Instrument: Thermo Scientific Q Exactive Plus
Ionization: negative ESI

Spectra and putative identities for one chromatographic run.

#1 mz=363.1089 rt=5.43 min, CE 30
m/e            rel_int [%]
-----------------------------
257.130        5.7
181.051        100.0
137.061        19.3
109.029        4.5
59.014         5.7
Ion formula C18H19O8-; adduct and structure open. (p = 0.97).
Assigned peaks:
181.051: C9H9O4-
137.061: C8H9O2-
109.029: C6H5O2-
59.014: C2H3O2-

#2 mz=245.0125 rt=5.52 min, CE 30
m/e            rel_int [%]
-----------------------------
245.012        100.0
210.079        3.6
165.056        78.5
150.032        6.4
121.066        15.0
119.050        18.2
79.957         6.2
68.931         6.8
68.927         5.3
Ion C9H9O6S-, likely [M-H]- of C9H10O6S; structure open. (p = 0.97).
Assigned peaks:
245.012: precursor
165.056: C9H9O3-
121.066: C8H9O-
119.050: C8H7O-
Structure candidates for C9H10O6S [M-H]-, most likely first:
0.13 2-[4-(sulfooxy)phenyl]propanoic acid, CC(C(=O)O)c1ccc(OS(=O)(=O)O)cc1
0.12 3-[4-(sulfooxy)phenyl]propanoic acid, O=C(O)CCc1ccc(OS(=O)(=O)O)cc1
0.11 3-(3-Hydroxyphenyl)propionic acid sulfate, O=C(O)CCc1cccc(OS(=O)(=O)O)c1
0.64 not listed

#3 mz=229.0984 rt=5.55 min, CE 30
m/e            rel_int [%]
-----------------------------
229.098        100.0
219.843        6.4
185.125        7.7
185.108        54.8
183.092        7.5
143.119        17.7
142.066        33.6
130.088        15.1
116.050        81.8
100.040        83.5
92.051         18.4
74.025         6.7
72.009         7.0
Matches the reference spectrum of Tetrahydroharman-3-carboxylic acid. Formula C13H14N2O2, ion [M-H]-, structure c1ccc2[nH]c3c(c2c1)CC(C(=O)O)NC3C.
Assigned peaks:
229.098: precursor
185.108: C12H13N2-
183.092: C12H11N2-
142.066: C10H8N-
116.050: C8H6N-
100.040: C4H6NO2-
92.051: C6H6N-
74.025: C2H4NO2- glycinate
72.009: C2H2NO2-

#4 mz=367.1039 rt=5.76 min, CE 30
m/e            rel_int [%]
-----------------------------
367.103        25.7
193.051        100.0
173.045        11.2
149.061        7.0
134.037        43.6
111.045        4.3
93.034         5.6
Putatively 3-O-Feruloylquinic acid (C17H20O9, [M-H]-): c1cc(O)c(OC)cc1C=CC(=O)OC1CC(O)(C(=O)O)CC(O)C1O.
Assigned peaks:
367.103: precursor
193.051: C10H9O4-
173.045: C7H9O5-
149.061: C9H9O2-
134.037: C8H6O2-•
111.045: C6H7O2-
93.034: C6H5O-

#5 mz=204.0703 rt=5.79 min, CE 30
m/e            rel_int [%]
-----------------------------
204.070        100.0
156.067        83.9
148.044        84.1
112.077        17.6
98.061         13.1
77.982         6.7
Ion formula C8H14NO3S-; adduct and structure open. (p = 1.00).
Assigned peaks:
204.070: precursor
156.067: C7H10NO3-
148.044: C5H10NO2S-
112.077: C6H10NO-
98.061: C5H8NO-

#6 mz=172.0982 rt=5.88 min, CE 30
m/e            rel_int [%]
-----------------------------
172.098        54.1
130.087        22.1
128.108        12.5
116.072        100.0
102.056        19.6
Ion C8H14NO3-, likely [M-H]- of C8H15NO3; structure open. (p = 0.99).
Assigned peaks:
172.098: precursor
130.087: C6H12NO2-
128.108: C7H14NO-
116.072: C5H10NO2-
102.056: C4H8NO2-
Structure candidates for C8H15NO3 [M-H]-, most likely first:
0.33 3-methyl-2-(propanoylamino)butanoic acid, CCC(=O)NC(C(=O)O)C(C)C
0.67 not listed

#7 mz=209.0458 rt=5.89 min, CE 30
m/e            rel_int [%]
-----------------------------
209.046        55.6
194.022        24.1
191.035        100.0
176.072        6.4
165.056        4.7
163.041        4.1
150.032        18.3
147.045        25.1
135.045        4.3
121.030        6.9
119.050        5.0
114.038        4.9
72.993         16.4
Ion formula C10H9O5-; adduct and structure open. (p = 1.00).
Assigned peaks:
209.046: precursor
194.022: C9H6O5-•
191.035: C10H7O4-
165.056: C9H9O3-
163.041: C9H7O3-
150.032: C8H6O3-•
147.045: C9H7O2-
135.045: C8H7O2-
121.030: C7H5O2-
119.050: C8H7O-
72.993: C2HO3-

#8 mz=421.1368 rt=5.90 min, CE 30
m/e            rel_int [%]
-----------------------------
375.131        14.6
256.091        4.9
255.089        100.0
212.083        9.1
Ion formula C18H21N4O8-; adduct and structure open. (p = 1.00).
Assigned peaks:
375.131: C17H19N4O6-
255.089: C13H11N4O2-
212.083: C12H10N3O-

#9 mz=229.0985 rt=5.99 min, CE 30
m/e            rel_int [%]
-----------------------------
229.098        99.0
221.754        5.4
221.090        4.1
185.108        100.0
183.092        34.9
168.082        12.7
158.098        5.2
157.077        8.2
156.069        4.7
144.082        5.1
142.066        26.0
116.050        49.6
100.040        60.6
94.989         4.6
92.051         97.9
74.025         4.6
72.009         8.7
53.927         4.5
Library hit: Tetrahydroharman-3-carboxylic acid; C13H14N2O2; [M-H]-; CC1NC(C(=O)O)Cc2c1[nH]c1ccccc21.
Assigned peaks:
229.098: precursor
185.108: C12H13N2-
183.092: C12H11N2-
168.082: C12H10N-
158.098: C11H12N-
157.077: C10H9N2-
142.066: C10H8N-
116.050: C8H6N-
100.040: C4H6NO2-
92.051: C6H6N-
74.025: C2H4NO2- glycinate
72.009: C2H2NO2-

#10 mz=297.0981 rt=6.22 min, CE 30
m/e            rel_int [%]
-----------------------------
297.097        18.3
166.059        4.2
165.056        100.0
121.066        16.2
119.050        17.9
Ion C14H17O7-, likely [M-H]- of C14H18O7; structure open. (p = 0.82).
Assigned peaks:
297.097: precursor
165.056: C9H9O3-
121.066: C8H9O-
119.050: C8H7O-

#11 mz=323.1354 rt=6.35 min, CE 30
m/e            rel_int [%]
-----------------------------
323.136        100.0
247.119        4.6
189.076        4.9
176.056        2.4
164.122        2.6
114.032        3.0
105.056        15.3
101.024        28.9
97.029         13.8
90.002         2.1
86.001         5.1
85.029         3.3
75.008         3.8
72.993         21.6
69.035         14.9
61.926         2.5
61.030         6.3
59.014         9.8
Ion formula C13H23O9-; adduct and structure open. (p = 0.99).
Assigned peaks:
323.136: precursor
247.119: C11H19O6-
189.076: C8H13O5-
105.056: C4H9O3-
101.024: C4H5O3-
97.029: C5H5O2-
85.029: C4H5O2-
75.008: C2H3O3-
72.993: C2HO3-
69.035: C4H5O-
61.030: C2H5O2-
59.014: C2H3O2-

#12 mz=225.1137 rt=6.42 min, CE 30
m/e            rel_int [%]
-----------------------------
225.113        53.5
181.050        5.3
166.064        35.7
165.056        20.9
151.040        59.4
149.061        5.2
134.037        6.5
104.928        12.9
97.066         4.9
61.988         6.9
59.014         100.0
Ion C12H17O4-, likely [M-H]- of C12H18O4; structure open. (p = 0.97).
Assigned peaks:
225.113: precursor
181.050: C9H9O4-
166.064: C9H10O3-•
165.056: C9H9O3-
151.040: C8H7O3-
149.061: C9H9O2-
97.066: C6H9O-
59.014: C2H3O2-
